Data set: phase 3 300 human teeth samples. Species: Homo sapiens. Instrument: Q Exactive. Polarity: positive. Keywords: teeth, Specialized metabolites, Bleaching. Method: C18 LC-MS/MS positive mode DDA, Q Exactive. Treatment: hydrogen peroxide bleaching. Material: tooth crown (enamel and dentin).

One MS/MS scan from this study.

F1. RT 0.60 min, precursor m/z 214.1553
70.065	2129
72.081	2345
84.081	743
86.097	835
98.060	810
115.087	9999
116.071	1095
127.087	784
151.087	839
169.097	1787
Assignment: Best ion formula, uncertain: C10H20N3O2+.
Fragment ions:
- 70.065 C4H8N+
- 72.081 C4H10N+
- 84.081 C5H10N+
- 86.097 C5H12N+
- 98.060 C5H8NO+
- 115.087 C5H11N2O+ loss of C5H9NO
- 116.071 C5H10NO2+ loss of C5H10N2
- 127.087 C6H11N2O+ loss of C4H9NO
- 151.087 C8H11N2O+ loss of C2H9NO
- 169.097 C8H13N2O2+ loss of C2H7N
